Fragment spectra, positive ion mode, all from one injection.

{"title": "S1", "parent_mz": 595.1663, "charge": "1+", "productMz": [457.1131,379.0810,325.0706,409.0918,427.1025,439.1025,421.0914,337.0704,481.1129,355.0810,391.0814,541.1339,403.0810,523.1234,307.0603,511.1235,295.0601,349.0705,475.1227,559.1443,499.1236,505.1141,463.1019,361.0703,445.0958,577.1539,529.1348,487.1021,493.1123,365.1012,375.0865,433.0918,367.0811,393.0955,469.0998,415.0874], "h": [10000,8560,7241,6670,6221,5601,4587,4490,4199,4150,3398,3311,2988,2732,2249,2153,2134,2115,2069,2059,1792,1439,1281,1155,1088,857,792,688,665,631,609,581,472,374,368,363], "label": ["C23H21O10+","","C18H13O6+","","C22H19O9+","","","C19H13O6+","C25H21O10+","C19H15O7+","","C27H25O12+","","C27H23O11+","C18H11O5+","C26H23O11+","C17H11O5+","","","C27H27O13+","C25H23O11+","C27H21O10+","C25H19O9+","","","","","","C26H21O10+","C21H17O6+","","C24H17O8+","C20H15O7+","","",""]}
Call: Neutral formula C27H30O15 ([M+H]+); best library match Vicenin 2, SMILES O=c1cc(-c2ccc(O)cc2)oc2c(C3OC(CO)C(O)C(O)C3O)c(O)c(C3OC(CO)C(O)C(O)C3O)c(O)c12. Class: Flavonoids. Observed at 3.5 min.

{"title": "S2", "parent_mz": 595.1664, "charge": "1+", "productMz": [457.1133,379.0811,325.0706,409.0915,427.1029,439.1027,421.0916,337.0706,481.1128,355.0812,403.0815,391.0812,523.1230,541.1350,559.1440,499.1229,307.0602,349.0701,475.1230,511.1227,295.0604,463.1008,505.1121,577.1556,361.0705,445.0924,529.1346,433.0887,493.1127,487.1026,313.0698,365.1024,367.0815,393.0951], "h": [10000,7485,7124,6821,6216,4583,4368,3870,3701,3052,3003,2893,2715,2598,2274,2084,1969,1940,1841,1820,1670,1256,1233,1048,980,934,729,656,648,545,426,412,348,315], "label": ["C23H21O10+","","C18H13O6+","","C22H19O9+","","","C19H13O6+","C25H21O10+","C19H15O7+","","","C27H23O11+","C27H25O12+","C27H27O13+","C25H23O11+","C18H11O5+","","","C26H23O11+","C17H11O5+","C25H19O9+","C27H21O10+","","","C25H17O8+","","","C26H21O10+","","C17H13O6+","C21H17O6+","C20H15O7+",""]}
Call: Vicenin 2, C27H30O15, [M+H]+, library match (level 2). SMILES O=c1cc(-c2ccc(O)cc2)oc2c(C3OC(CO)C(O)C(O)C3O)c(O)c(C3OC(CO)C(O)C(O)C3O)c(O)c12. Class: Phenylpropanoids and polyketides / Flavonoids. Observed at 3.6 min.

{"title": "S3", "parent_mz": 595.1663, "charge": "1+", "productMz": [457.1129,379.0810,325.0706,409.0916,427.1025,439.1024,421.0914,337.0706,355.0810,481.1132,403.0815,391.0807,541.1346,523.1232,349.0707,559.1440,499.1236,307.0601,475.1237,295.0597,511.1225,463.1046,505.1128,361.0692,445.0930,577.1556,529.1342,493.1144,433.0944,487.1042,365.1019,313.0704,375.0865,393.0968,351.0862,469.0915], "h": [10000,7905,7114,6841,6030,5259,4688,4175,4021,3306,3142,3025,2908,2778,2296,2268,2052,2048,1902,1785,1771,1650,1183,1017,918,818,688,657,568,510,508,477,459,405,333,319], "label": ["C23H21O10+","","C18H13O6+","","C22H19O9+","","","C19H13O6+","C19H15O7+","C25H21O10+","","","C27H25O12+","C27H23O11+","","C27H27O13+","C25H23O11+","C18H11O5+","","C17H11O5+","C26H23O11+","C25H19O9+","C27H21O10+","","C25H17O8+","","","C26H21O10+","","","C21H17O6+","C17H13O6+","","","",""]}
Call: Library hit: Vicenin 2; C27H30O15; [M+H]+; O=c1cc(-c2ccc(O)cc2)oc2c(C3OC(CO)C(O)C(O)C3O)c(O)c(C3OC(CO)C(O)C(O)C3O)c(O)c12. Isomers are not excluded. (Phenylpropanoids and polyketides / Flavonoids). Observed at 3.5 min.

{"title": "S4", "parent_mz": 420.1502, "charge": "1+", "productMz": [209.0808,107.0495,227.0914,153.0547,141.0183], "h": [10000,6099,3223,1464,740], "label": ["C11H13O4+","C7H7O+","C11H15O5+","C8H9O3+","C6H5O4+"]}
Call: C17H26NO11+; most likely C17H22O11 as [M+NH4]+. No structure assigned. Class: Organooxygen compounds. Observed at 3.5 min.

{"title": "S5", "parent_mz": 595.1664, "charge": "1+", "productMz": [457.1132,379.0812,325.0705,409.0915,427.1026,439.1023,421.0915,337.0706,355.0810,481.1129,403.0810,391.0813,541.1338,523.1230,559.1448,307.0604,511.1231,349.0703,499.1234,295.0600,475.1230,463.1033,505.1126,445.0958,361.0709,577.1515,493.1112,529.1362,487.1021,365.1028,433.0919,351.0872,323.0555,313.0717,375.0860,393.0963], "h": [10000,8193,7173,7002,6807,4954,4780,4299,3616,3599,3345,3342,3284,2942,2507,2411,2162,2108,1964,1820,1598,1295,1237,1151,1137,1001,760,745,562,532,485,403,387,366,333,327], "label": ["C23H21O10+","","C18H13O6+","","C22H19O9+","","","C19H13O6+","C19H15O7+","C25H21O10+","","","C27H25O12+","C27H23O11+","C27H27O13+","C18H11O5+","C26H23O11+","","C25H23O11+","C17H11O5+","","C25H19O9+","C27H21O10+","","","","","","","C21H17O6+","C24H17O8+","","","C17H13O6+","",""]}
Call: C27H30O15, seen as [M+H]+. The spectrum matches Vicenin 2, O=c1cc(-c2ccc(O)cc2)oc2c(C3OC(CO)C(O)C(O)C3O)c(O)c(C3OC(CO)C(O)C(O)C3O)c(O)c12 (MSI level 2). Belongs to Flavonoids. Observed at 3.6 min.

{"title": "S6", "parent_mz": 420.1504, "charge": "1+", "productMz": [209.0809,107.0495,227.0914,153.0546,141.0181], "h": [10000,5684,3398,1266,698], "label": ["C11H13O4+","C7H7O+","C11H15O5+","C8H9O3+","C6H5O4+"]}
Call: C17H26NO11+; most likely C17H22O11 as [M+NH4]+. No structure assigned. Class: Organooxygen compounds. Observed at 3.6 min.

{"title": "S7", "parent_mz": 412.2179, "charge": "1+", "productMz": [145.0493,163.0602,127.0392,147.0028,85.0290,103.0394,268.0836,148.0062,284.8820,56.0878], "h": [10000,8723,6931,4872,4214,3071,3067,2358,2296,1457], "label": ["C6H9O4+","C6H11O5+","","","C4H5O2+","C4H7O3+","","","",""]}
Call: C17H34NO10+; most likely C17H30O10 as [M+NH4]+. No structure assigned. Observed at 3.6 min.
Possible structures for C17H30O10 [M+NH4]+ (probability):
CCCC(C)OC1OC(COC(=O)CC(C)(O)CC(=O)O)C(O)C(O)C1O: 0.11
CC(C)CCOC1OC(COC(=O)CC(C)(O)CC(=O)O)C(O)C(O)C1O (in silico): 0.03
none of these: 0.86

{"title": "S8", "parent_mz": 494.1873, "charge": "1+", "productMz": [145.0495,127.0391,103.0394,85.0290,163.0600,279.0861,237.0757,261.0757,247.0813,171.0651,213.0756,195.0648,187.0599,97.0288,109.0286,169.0495,271.0813,297.0988,205.0706,99.0446,207.0654,183.0654,163.0387,229.0707,181.0498,209.0809], "h": [10000,8193,6914,4902,3311,2900,2563,2427,1995,1697,1602,1215,1127,1058,916,872,864,551,518,501,467,338,330,312,310,308], "label": ["C6H9O4+","","C4H7O3+","C4H5O2+","C6H11O5+","","C12H13O5+","C14H13O5+","C10H15O7+","C8H11O4+","C10H13O5+","C10H11O4+","C8H11O5+","C5H5O2+","C6H5O2+","C8H9O4+","C12H15O7+","","C8H13O6+","C5H7O2+","C11H11O4+","","","","",""]}
Call: C20H32NO13+; most likely C20H28O13 as [M+NH4]+. No structure assigned. Class: Saccharolipids. Observed at 3.5 min.

{"title": "S9", "parent_mz": 595.1662, "charge": "1+", "productMz": [457.1130,379.0810,409.0917,325.0705,427.1028,439.1025,421.0916,481.1129,355.0809,337.0703,391.0807,403.0810,541.1340,523.1240,559.1452,349.0703,511.1237,307.0602,475.1225,499.1233,295.0598,505.1130,463.1006,529.1320,361.0707,577.1531,445.0940,487.1019,365.1004,493.1148,433.0926,375.0858,367.0820,313.0710,393.0977], "h": [10000,7490,6934,6758,5645,5278,3943,3855,3787,3687,2949,2888,2852,2739,2181,2145,2043,1985,1941,1853,1470,1321,1200,1011,873,867,814,692,592,574,555,498,422,351,327], "label": ["C23H21O10+","","","C18H13O6+","C22H19O9+","","","C25H21O10+","C19H15O7+","C19H13O6+","","","C27H25O12+","C27H23O11+","C27H27O13+","","C26H23O11+","C18H11O5+","","C25H23O11+","C17H11O5+","C27H21O10+","","","","","","","","C26H21O10+","C24H17O8+","","C20H15O7+","C17H13O6+",""]}
Call: [M+H]+, C27H30O15, O=c1cc(-c2ccc(O)cc2)oc2c(C3OC(CO)C(O)C(O)C3O)c(O)c(C3OC(CO)C(O)C(O)C3O)c(O)c12, Vicenin 2 [level 2]. Class: Phenylpropanoids and polyketides > Flavonoids. Observed at 3.5 min.

{"title": "S10", "parent_mz": 595.1664, "charge": "1+", "productMz": [457.1131,379.0812,325.0707,409.0918,427.1027,439.1025,421.0915,337.0706,355.0816,481.1128,391.0812,403.0807,523.1232,349.0702,541.1346,307.0599,499.1219,559.1442,475.1229,295.0595,511.1225,505.1140,463.1035,361.0705,577.1544,445.0982,493.1127,375.0859,487.1013,529.1356,433.0929,367.0807,365.1019,459.1063,363.0849,393.0951], "h": [10000,8809,7451,6919,6318,5396,5078,4492,4219,4031,3521,3066,2837,2744,2664,2646,2233,2042,2000,1970,1963,1436,1262,1251,872,849,779,692,657,654,632,562,493,403,391,359], "label": ["C23H21O10+","","C18H13O6+","","C22H19O9+","","","C19H13O6+","C19H15O7+","C25H21O10+","","","C27H23O11+","","C27H25O12+","C18H11O5+","C25H23O11+","C27H27O13+","","C17H11O5+","C26H23O11+","C27H21O10+","C25H19O9+","","","C18H21O13+","C26H21O10+","","","","C24H17O8+","C20H15O7+","C21H17O6+","","",""]}
Call: Neutral formula C27H30O15 ([M+H]+); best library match Vicenin 2, SMILES O=c1cc(-c2ccc(O)cc2)oc2c(C3OC(CO)C(O)C(O)C3O)c(O)c(C3OC(CO)C(O)C(O)C3O)c(O)c12. Class: Phenylpropanoids and polyketides / Flavonoids. Observed at 3.6 min.

{"title": "S11", "parent_mz": 409.1108, "charge": "1+", "productMz": [409.1105,185.0421,247.0582,247.0401,325.0698,163.0392,295.0629,110.1039,225.1621,251.0210], "h": [10000,7100,3349,1921,672,489,385,258,255,236], "label": ["precursor","C6H10NaO5+","C11H12NaO5+","","","C9H7O3+","C8H16NaO10+","","",""]}
Call: C17H22NaO10+; most likely C17H22O10 as [M+Na]+. No structure assigned. Observed at 3.5 min.

{"title": "S12", "parent_mz": 486.1828, "charge": "1+", "productMz": [109.0288,205.0706,145.0496,127.0391,97.0289,99.0444,187.0603,324.1057,85.0291], "h": [10000,6113,2935,2712,1764,1132,777,568,360], "label": ["C6H5O2+","C8H13O6+","C6H9O4+","","C5H5O2+","C5H7O2+","C8H11O5+","",""]}
Call: C18H32NO14+; most likely C18H28O14 as [M+NH4]+. No structure assigned. Observed at 3.5 min.
Possible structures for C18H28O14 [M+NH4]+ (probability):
CC(=O)OCC1OC(OC2(COC(C)=O)OC(CO)C(O)C2O)C(O)C(OC(C)=O)C1O: 0.06
CC(=O)OCC1OC(CO)(OC2OC(CO)C(O)C(OC(C)=O)C2O)C(O)C1OC(C)=O: 0.05
CC(=O)OCC1OC(OC2(CO)OC(COC(C)=O)C(OC(C)=O)C2O)C(O)C(O)C1O: 0.04
none of these: 0.85

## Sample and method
Source: Clusia rosea
Instrument: Orbitrap Fusion
Material: leaf
Setting: botanical garden, adult live plants
Study: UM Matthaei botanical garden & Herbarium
Tags: Plant peptides
